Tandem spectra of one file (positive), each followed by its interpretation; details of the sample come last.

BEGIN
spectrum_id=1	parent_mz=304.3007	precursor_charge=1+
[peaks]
pic 58.0681 / 5
pic 65.0386 / 5 C5H5+
pic 80.0514 / 5
pic 91.0558 / 72 C7H7+
pic 98.9847 / 2
pic 111.1220 / 3
pic 212.2372 / 41 C14H30N+ (loss of C7H8)
pic 220.1658 / 10
pic 304.3004 / 100 C21H38N+ precursor
END
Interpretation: Ion formula C21H38N+; adduct and structure open. Likely class: Benzene and substituted derivatives. RT = 10.6 min

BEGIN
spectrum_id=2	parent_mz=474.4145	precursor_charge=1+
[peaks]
pic 95.0866 / 4 C7H11+
pic 109.1006 / 6 C8H13+
pic 183.1691 / 8
pic 244.8279 / 4
pic 257.2094 / 65 C15H29O3+
pic 285.2339 / 5
pic 439.3835 / 100
END
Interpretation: Level 3: DG 12:0_12:0 | C27H52O5 | [M+NH4]+. The spectrum gives chain length, not branching or attachment site. RT = 10.1 min

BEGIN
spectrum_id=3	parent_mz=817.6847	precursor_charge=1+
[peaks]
pic 81.0709 / 3
pic 83.0870 / 16 C6H11+
pic 121.0664 / 4 C8H9O+
pic 149.1372 / 3
pic 269.1924 / 4
pic 275.2786 / 2
pic 325.2563 / 3
pic 409.2107 / 2
pic 409.3493 / 100 C29H45O+
pic 420.3297 / 5
pic 421.3377 / 3
pic 664.6218 / 3
pic 701.6374 / 2
pic 722.5660 / 2
pic 781.6041 / 3
pic 782.5790 / 2
pic 799.6003 / 3
pic 799.6907 / 3
END
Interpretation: Ion formula C58H89O2+; adduct and structure open. Likely class: Steroids and steroid derivatives. RT = 10.2 min

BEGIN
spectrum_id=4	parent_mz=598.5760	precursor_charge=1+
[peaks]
pic 81.0688 / 7 C6H9+
pic 266.2883 / 16
pic 284.2955 / 7 C18H38NO+
pic 580.5523 / 47
pic 580.5710 / 100 C37H74NO3+ (loss of H2O)
pic 598.5734 / 48 C37H76NO4+ precursor
END
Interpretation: C37H76NO4+; most likely C37H75NO4 as [M+H]+. No structure assigned. Likely class: Sphingolipids. RT = 12.1 min

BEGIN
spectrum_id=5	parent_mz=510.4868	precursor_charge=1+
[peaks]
pic 105.0700 / 8 C8H9+
pic 107.0479 / 9 C7H7O+
pic 119.0483 / 7 C8H7O+
pic 133.0637 / 14 C9H9O+
pic 145.0614 / 8
pic 163.0724 / 24
pic 189.0856 / 11
pic 208.2019 / 8
pic 230.2477 / 12 C14H32NO+
pic 236.2388 / 17 C16H30N+
pic 238.2470 / 6
pic 250.2512 / 4 C17H32N+
pic 252.2707 / 23 C17H34N+
pic 254.2488 / 13 C16H32NO+
pic 264.2677 / 100 C18H34N+
pic 282.2659 / 4
pic 282.2838 / 18
pic 492.4767 / 58 C32H62NO2+ (loss of H2O)
END
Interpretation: C32H64NO3+; most likely C32H63NO3 as [M+H]+. No structure assigned. Likely class: Sphingolipids. RT = 10.8 min

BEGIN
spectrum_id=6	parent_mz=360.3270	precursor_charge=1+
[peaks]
pic 43.0584 / 2
pic 46.0686 / 3
pic 73.0304 / 2
pic 77.0398 / 3
pic 80.0504 / 3
pic 94.0658 / 39 C6H8N+
pic 100.1138 / 5 C6H14N+
pic 102.0941 / 1
pic 105.0316 / 3
pic 127.0421 / 2
pic 136.1136 / 4
pic 163.0616 / 1
pic 163.0767 / 6
pic 237.1857 / 2
pic 276.2329 / 100 C18H30NO+ (loss of C6H12)
pic 314.1936 / 2
pic 318.2781 / 60 C21H36NO+ (loss of C3H6)
pic 360.3251 / 23 C24H42NO+ precursor
END
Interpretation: C24H42NO+; most likely C24H41NO as [M+H]+. No structure assigned. Likely class: Benzene and substituted derivatives. RT = 12.9 min.
Chance of each structure for C24H41NO [M+H]+: CCCCCCCCCCCC(=O)Nc1c(C(C)C)cccc1C(C)C (in silico): 17%; other: 83%

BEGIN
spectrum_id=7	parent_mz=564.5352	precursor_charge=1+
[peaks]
pic 195.0389 / 3
pic 259.2432 / 3
pic 264.2664 / 8
pic 270.2806 / 6 C17H36NO+
pic 276.2322 / 4 C18H30NO+
pic 276.2691 / 100 C19H34N+
pic 277.2369 / 5
pic 278.2819 / 4
pic 282.2762 / 5
pic 290.2893 / 9
pic 294.2781 / 16 C19H36NO+
pic 308.2901 / 9
pic 318.2755 / 4
pic 319.2846 / 4
pic 361.3276 / 5
pic 516.5202 / 5
pic 528.5176 / 18 C36H66NO+ (loss of 2 H2O)
pic 546.5233 / 96 C36H68NO2+ (loss of H2O)
END
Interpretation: Ion formula C36H70NO3+; adduct and structure open. Likely class: Sphingolipids. RT = 11.3 min

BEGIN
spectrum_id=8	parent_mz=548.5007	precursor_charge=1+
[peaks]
pic 69.0707 / 5 C5H9+
pic 81.0700 / 10 C6H9+
pic 95.0864 / 5 C7H11+
pic 96.0803 / 9 C6H10N+
pic 108.0816 / 5 C7H10N+
pic 133.1079 / 5
pic 135.1160 / 4
pic 147.1163 / 4 C11H15+
pic 259.2403 / 9 C19H31+
pic 264.2623 / 11
pic 264.2818 / 4
pic 272.2551 / 12
pic 276.2687 / 100 C19H34N+
pic 277.2510 / 6 C19H33O+
pic 294.2787 / 16 C19H36NO+
pic 368.3208 / 19
pic 530.4845 / 22
pic 530.5034 / 7
END
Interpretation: Ion formula C35H66NO3+; adduct and structure open. Likely class: Sphingolipids. RT = 10.9 min

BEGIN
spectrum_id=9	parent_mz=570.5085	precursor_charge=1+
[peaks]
pic 60.0471 / 3
pic 93.0711 / 2
pic 95.0869 / 3
pic 109.1014 / 2
pic 245.2202 / 4
pic 250.2530 / 2
pic 251.2476 / 2
pic 262.2537 / 20 C18H32N+
pic 263.2356 / 6 C18H31O+
pic 272.2592 / 4
pic 280.2643 / 21 C18H34NO+
pic 298.2718 / 11 C18H36NO2+
pic 516.4810 / 6 C34H62NO2+ (loss of 3 H2O)
pic 516.5006 / 1
pic 534.4896 / 11 C34H64NO3+ (loss of 2 H2O)
pic 534.5060 / 6
pic 552.4997 / 100 C34H66NO4+ (loss of H2O)
pic 570.5087 / 56 C34H68NO5+ precursor
END
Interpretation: Ion formula C34H68NO5+; adduct and structure open. Likely class: Sphingolipids. RT = 10.6 min

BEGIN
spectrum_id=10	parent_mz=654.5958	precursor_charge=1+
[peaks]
pic 105.0710 / 3
pic 107.0485 / 4
pic 133.0639 / 3
pic 145.0647 / 3
pic 159.0836 / 2
pic 163.0766 / 8 C10H11O2+
pic 189.0922 / 4
pic 245.2255 / 2
pic 262.2517 / 14 C18H32N+
pic 263.2399 / 3
pic 280.2636 / 14 C18H34NO+
pic 298.2719 / 8 C18H36NO2+
pic 316.2849 / 2
pic 356.3454 / 3
pic 618.5789 / 25 C40H76NO3+ (loss of 2 H2O)
pic 636.5916 / 100 C40H78NO4+ (loss of H2O)
pic 636.6526 / 4
pic 654.6006 / 90 C40H80NO5+ precursor
END
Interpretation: C40H80NO5+; most likely C40H79NO5 as [M+H]+. No structure assigned. Likely class: Sphingolipids. RT = 12.2 min

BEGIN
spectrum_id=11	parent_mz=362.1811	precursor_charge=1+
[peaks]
pic 55.0575 / 7
pic 67.0590 / 1
pic 80.0502 / 6
pic 81.0556 / 2
pic 83.0514 / 15
pic 101.0594 / 5 C5H9O2+
pic 111.0426 / 3
pic 155.0712 / 38 C8H11O3+
pic 173.0816 / 39 C8H13O4+
pic 217.1075 / 23 C10H17O5+
pic 345.1525 / 100 C16H25O8+ (loss of NH3)
END
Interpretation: C16H28NO8+; most likely C16H24O8 as [M+NH4]+. No structure assigned. Likely class: Carboxylic acids and derivatives. RT = 11.7 min.
Chance of each structure for C16H24O8 [M+NH4]+: 1,4,11,14-tetraoxacycloicosane-5,10,15,20-tetrone, O=C1CCCCC(=O)OCCOC(=O)CCCCC(=O)OCCO1: 33%; 1,6,11,16-tetraoxacycloicosane-2,5,12,15-tetrone, O=C1CCC(=O)OCCCCOC(=O)CCC(=O)OCCCCO1: 3%; other: 64%

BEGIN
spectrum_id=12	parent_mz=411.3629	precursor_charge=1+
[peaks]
pic 55.0567 / 2
pic 57.0725 / 2
pic 69.0716 / 4 C5H9+
pic 81.0712 / 4 C6H9+
pic 83.0864 / 17 C6H11+
pic 95.0852 / 3 C7H11+
pic 97.0656 / 10 C6H9O+
pic 97.1022 / 2 C7H13+
pic 109.0651 / 10 C7H9O+
pic 109.1011 / 2 C8H13+
pic 161.0970 / 2 C11H13O+
pic 163.1480 / 2 C12H19+
pic 175.1134 / 2 C12H15O+
pic 271.2022 / 2
pic 275.2744 / 3 C20H35+
pic 327.2708 / 2 C23H35O+ (loss of C6H12)
pic 393.3531 / 2 C29H45+ (loss of H2O)
pic 411.3622 / 100 C29H47O+ precursor
END
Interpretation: Ion formula C29H47O+; adduct and structure open. Likely class: Steroids and steroid derivatives. RT = 10.6 min

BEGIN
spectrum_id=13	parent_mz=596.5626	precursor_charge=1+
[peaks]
pic 97.1027 / 1
pic 109.1046 / 2
pic 258.2447 / 2
pic 272.2553 / 1
pic 278.2836 / 4
pic 306.3088 / 9
pic 320.3281 / 3
pic 324.3250 / 10 C21H42NO+
pic 338.3407 / 3
pic 530.5462 / 1
pic 532.5386 / 6
pic 548.5377 / 1
pic 550.5504 / 2
pic 560.5369 / 11 C37H70NO2+ (loss of 2 H2O)
pic 578.5490 / 100 C37H72NO3+ (loss of H2O)
pic 579.5810 / 1
pic 596.5652 / 28 C37H74NO4+ precursor
END
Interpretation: [M+H]+ of Cer 37:1;O3, C37H73NO4. RT = 11.6 min

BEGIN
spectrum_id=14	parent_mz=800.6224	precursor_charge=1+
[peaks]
pic 100.1134 / 5 C6H14N+
pic 184.0740 / 15
pic 265.2581 / 4
pic 325.2803 / 3
pic 339.2900 / 90 C21H39O3+
pic 384.3244 / 23
pic 401.3564 / 27
pic 523.4717 / 13 C33H63O4+
pic 549.4799 / 2
pic 603.5080 / 21
pic 603.5383 / 59 C39H71O4+
pic 621.5474 / 9 C39H73O5+
pic 647.5641 / 3
pic 665.5995 / 100
pic 683.6115 / 21
pic 701.6240 / 46 C42H85O7+ (loss of C3HNO3)
pic 723.6639 / 6
pic 800.6229 / 66 C45H86NO10+ precursor
END
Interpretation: Precursor ion composition C45H86NO10+; no structure assigned. RT = 11.5 min

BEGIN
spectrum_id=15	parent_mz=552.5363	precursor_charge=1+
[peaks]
pic 91.0551 / 24 C7H7+
pic 105.0708 / 19 C8H9+
pic 107.0485 / 26 C7H7O+
pic 133.0650 / 59 C9H9O+
pic 135.0751 / 16
pic 145.0676 / 35
pic 147.0852 / 19
pic 163.0747 / 90
pic 189.0886 / 18
pic 193.0858 / 20
pic 264.2674 / 100 C18H34N+
pic 278.2824 / 85 C19H36N+
pic 296.2896 / 22
pic 307.1374 / 13
pic 325.1398 / 13
pic 343.1565 / 10
pic 534.5100 / 19
pic 534.5306 / 63 C35H68NO2+ (loss of H2O)
END
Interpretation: Lipid: Cer 35:1;O2 (C35H69NO3, [M+H]+). RT = 11.4 min

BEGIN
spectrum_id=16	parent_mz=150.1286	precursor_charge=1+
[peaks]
pic 66.0424 / 7
pic 77.0386 / 24 C6H5+ (loss of C4H11N)
pic 79.0546 / 36 C6H7+ (loss of C4H9N)
pic 91.0553 / 13 C7H7+ (loss of C3H9N)
pic 92.0536 / 4
pic 93.0589 / 3
pic 93.0670 / 3
pic 94.0665 / 5 C6H8N+ (loss of C4H8)
pic 106.0673 / 17
pic 107.0725 / 21
pic 120.0819 / 58 C8H10N+ (loss of C2H6)
pic 121.0863 / 56
pic 134.0961 / 84 C9H12N+ (loss of CH4)
pic 135.1031 / 100
pic 150.1265 / 79 C10H16N+ precursor
END
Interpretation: Ion formula C10H16N+; adduct and structure open. RT = 11.7 min

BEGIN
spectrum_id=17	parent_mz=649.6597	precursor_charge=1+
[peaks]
pic 100.1125 / 7 C6H14N+
pic 117.1390 / 1
pic 366.3730 / 12 C24H48NO+
pic 383.3993 / 43 C24H51N2O+
pic 631.6431 / 1
pic 649.6580 / 100 C42H85N2O2+ precursor
END
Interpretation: C42H85N2O2+; most likely C42H84N2O2 as [M+H]+. No structure assigned. Likely class: Fatty Acyls. RT = 12.4 min.
Chance of each structure for C42H84N2O2 [M+H]+: N-[6-(octadecanoylamino)hexyl]octadecanamide, CCCCCCCCCCCCCCCCCC(=O)NCCCCCCNC(=O)CCCCCCCCCCCCCCCCC: 57%; other: 43%

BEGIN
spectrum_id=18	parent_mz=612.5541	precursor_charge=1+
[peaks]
pic 107.0494 / 12 C7H7O+
pic 133.0661 / 16 C9H9O+
pic 145.0686 / 10
pic 147.0799 / 15 C10H11O+
pic 163.0761 / 33 C10H11O2+
pic 181.0901 / 9
pic 223.1280 / 11
pic 283.0470 / 9
pic 310.3245 / 10
pic 313.2736 / 79 C19H37O3+
pic 339.2891 / 66 C21H39O3+
pic 355.0654 / 19
pic 356.0722 / 20
pic 357.0684 / 34
pic 358.0722 / 15
pic 577.5202 / 100 C37H69O4+ (loss of H2O + NH3)
pic 594.5786 / 25
pic 612.5587 / 65 C37H74NO5+ precursor
END
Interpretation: Head-group and chain ions give diacylglycerol: DG 16:0_18:1, C37H70O5, [M+NH4]+. Chain lengths come from the fragments; sn-positions and double-bond positions are open. RT = 12.0 min

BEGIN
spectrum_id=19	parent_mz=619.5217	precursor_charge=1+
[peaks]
pic 94.0660 / 2 C6H8N+
pic 195.0365 / 1
pic 255.1560 / 1
pic 284.2606 / 1
pic 297.1967 / 1
pic 332.2958 / 31 C22H38NO+
pic 335.2443 / 3
pic 339.2455 / 3 C22H31N2O+
pic 374.3440 / 24 C25H44NO+
pic 381.2909 / 4 C25H37N2O+
pic 416.3885 / 50 C28H50NO+
pic 504.5025 / 1
pic 540.5381 / 2
pic 577.4700 / 1
pic 601.4685 / 5
pic 602.3380 / 1
pic 602.4672 / 1
pic 619.5153 / 100 C41H67N2O2+ precursor
END
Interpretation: C41H67N2O2+; most likely C41H66N2O2 as [M+H]+. No structure assigned. Likely class: Benzene and substituted derivatives. RT = 11.6 min.
Chance of each structure for C41H66N2O2 [M+H]+: CCCCCCCCCCCCCCCC(=O)N(C(=O)Nc1c(C(C)C)cccc1C(C)C)c1c(C(C)C)cccc1C(C)C (in silico): 16%; other: 84%

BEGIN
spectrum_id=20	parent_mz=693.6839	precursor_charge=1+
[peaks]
pic 100.1120 / 5 C6H14N+
pic 117.1386 / 2
pic 364.3491 / 2
pic 364.3616 / 4
pic 381.3831 / 17 C24H49N2O+
pic 394.4057 / 6 C26H52NO+
pic 411.4304 / 19 C26H55N2O+
pic 423.3588 / 4
pic 538.4905 / 1
pic 588.5031 / 2
pic 657.6647 / 2
pic 675.6746 / 100 C44H87N2O2+ (loss of H2O)
pic 676.5566 / 1
pic 693.6841 / 42 C44H89N2O3+ precursor
END
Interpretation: Best ion formula, uncertain: C44H89N2O3+. RT = 10.9 min

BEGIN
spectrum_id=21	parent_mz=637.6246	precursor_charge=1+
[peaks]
pic 100.1131 / 7 C6H14N+
pic 338.3429 / 5 C22H44NO+
pic 355.3703 / 24 C22H47N2O+
pic 364.3594 / 5 C24H46NO+
pic 381.3855 / 27 C24H49N2O+
pic 601.5981 / 2
pic 619.6117 / 100 C40H79N2O2+ (loss of H2O)
pic 620.6094 / 2
pic 637.6223 / 39 C40H81N2O3+ precursor
END
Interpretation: Ion formula C40H81N2O3+; adduct and structure open. Likely class: Fatty Acyls. RT = 10.1 min

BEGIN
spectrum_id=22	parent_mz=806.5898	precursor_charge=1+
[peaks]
pic 122.0934 / 14
pic 205.1176 / 9
pic 384.3242 / 13
pic 401.3496 / 13
pic 423.3625 / 10
pic 546.5173 / 11
pic 617.5510 / 37 C40H73O4+
pic 701.6283 / 22 C42H85O7+
pic 701.6506 / 13
pic 753.5587 / 18 C40H82O10P+ (loss of C3H3N)
pic 753.6363 / 63
pic 771.5696 / 100
pic 771.6313 / 14
pic 788.5973 / 25
pic 788.6193 / 18
pic 788.6857 / 14
pic 789.5767 / 41
pic 806.5780 / 65
END
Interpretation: Lipid: PG 37:2 (C43H81O10P, [M+NH4]+). RT = 10.1 min

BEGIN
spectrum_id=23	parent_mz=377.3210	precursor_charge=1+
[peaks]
pic 41.0435 / 9
pic 57.0713 / 11 C4H9+
pic 67.0537 / 7 C5H7+
pic 69.0700 / 50 C5H9+
pic 79.0550 / 12 C6H7+
pic 81.0717 / 16
pic 83.0863 / 20 C6H11+
pic 121.1026 / 23 C9H13+
pic 145.1035 / 10
pic 157.0985 / 28
pic 167.0824 / 11
pic 183.1180 / 32 C14H15+
pic 199.1464 / 24
pic 209.1284 / 12
pic 252.1800 / 20
pic 253.1948 / 49 C19H25+
pic 293.2299 / 14
pic 377.3173 / 100 C28H41+ precursor
END
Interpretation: Ion formula C28H41+; adduct and structure open. RT = 11.5 min

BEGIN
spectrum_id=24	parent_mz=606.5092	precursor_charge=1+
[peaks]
pic 93.0718 / 6
pic 95.0860 / 5 C7H11+
pic 109.1028 / 5 C8H13+
pic 173.1312 / 9 C13H17+
pic 177.1655 / 18 C13H21+
pic 195.0332 / 5
pic 243.2103 / 22 C18H27+
pic 261.2154 / 14
pic 311.2599 / 100 C19H35O3+
pic 334.2393 / 12 C20H32NO3+
pic 334.2623 / 6 C17H36NO5+
pic 335.2576 / 35 C21H35O3+
pic 477.2457 / 8
pic 497.4263 / 6
pic 571.4492 / 9
pic 571.4891 / 34
pic 588.4927 / 6
pic 606.5131 / 31 C37H68NO5+ precursor
END
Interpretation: C37H68NO5+; most likely C37H64O5 as [M+NH4]+. No structure assigned. Likely class: Glycerolipids. RT = 10.7 min

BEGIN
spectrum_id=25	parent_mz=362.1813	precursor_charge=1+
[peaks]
pic 55.0568 / 3
pic 83.0520 / 9
pic 101.0598 / 3
pic 111.0447 / 11 C6H7O2+
pic 113.0579 / 1
pic 127.0774 / 5
pic 155.0701 / 36 C8H11O3+
pic 163.0785 / 9
pic 173.0822 / 26 C8H13O4+
pic 199.1019 / 6
pic 217.1106 / 26
pic 345.1562 / 100 C16H25O8+ (loss of NH3)
END
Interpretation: Ion formula C16H28NO8+; adduct and structure open. Likely class: Carboxylic acids and derivatives. RT = 13.4 min

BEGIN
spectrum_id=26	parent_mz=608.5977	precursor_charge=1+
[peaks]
pic 60.0432 / 4
pic 256.2616 / 5 C16H34NO+
pic 276.2256 / 4
pic 318.2762 / 1
pic 334.3344 / 7
pic 334.3531 / 21
pic 352.3525 / 14
pic 352.3766 / 1
pic 370.3649 / 7
pic 563.4667 / 17
pic 572.5679 / 18
pic 590.5582 / 26
pic 590.5834 / 100 C39H76NO2+ (loss of H2O)
pic 608.6008 / 47 C39H78NO3+ precursor
END
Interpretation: C39H78NO3+; most likely C39H77NO3 as [M+H]+. No structure assigned. Likely class: Sphingolipids. RT = 12.4 min

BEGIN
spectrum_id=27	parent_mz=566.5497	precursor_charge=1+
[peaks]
pic 81.0670 / 1
pic 83.0873 / 1
pic 95.0871 / 3
pic 195.0351 / 2
pic 233.2246 / 2
pic 268.2652 / 2
pic 268.2929 / 2
pic 277.2740 / 2
pic 280.2994 / 8 C19H38N+
pic 282.2801 / 1
pic 292.2650 / 2
pic 298.3108 / 19 C19H40NO+
pic 452.4442 / 2
pic 530.5375 / 6
pic 548.4820 / 2
pic 548.5363 / 100 C36H70NO2+ (loss of H2O)
pic 564.7774 / 3
pic 566.5474 / 37 C36H72NO3+ precursor
END
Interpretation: Ion formula C36H72NO3+; adduct and structure open. Likely class: Sphingolipids. RT = 11.3 min

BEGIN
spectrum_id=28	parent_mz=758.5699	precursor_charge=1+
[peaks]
pic 74.0983 / 4
pic 184.0727 / 53 C5H15NO4P+
pic 325.2699 / 4
pic 384.3322 / 6
pic 388.3568 / 3 C26H46NO+
pic 395.3765 / 6
pic 400.3625 / 5
pic 401.3523 / 6
pic 522.3593 / 4 C26H53NO7P+
pic 561.5049 / 6
pic 681.6139 / 10
pic 685.6152 / 3
pic 695.6298 / 9
pic 695.6595 / 6
pic 699.6110 / 3
pic 713.6537 / 11
pic 732.6731 / 5
pic 758.5724 / 100 C42H81NO8P+ precursor
END
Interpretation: Level 3: PC 34:2 | C42H80NO8P | [M+H]+. RT = 10.7 min

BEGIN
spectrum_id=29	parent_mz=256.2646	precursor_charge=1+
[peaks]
pic 41.0442 / 4
pic 43.0569 / 8
pic 44.0173 / 2
pic 45.0371 / 4
pic 55.0577 / 3
pic 57.0704 / 4 C4H9+
pic 74.0610 / 2 C3H8NO+
pic 88.0775 / 10 C4H10NO+
pic 89.0610 / 3
pic 102.0922 / 12 C5H12NO+
pic 116.1138 / 2
pic 133.0805 / 3
pic 256.2648 / 100 C16H34NO+ precursor
END
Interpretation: Ion formula C16H34NO+; adduct and structure open. May be an in-source fragment. RT = 10.0 min

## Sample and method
Source given for the study: unidentified soil organisms
MS platform: TripleTOF 5600
Sample: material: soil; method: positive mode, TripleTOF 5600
Dataset: Nitrogen deposition soil samples
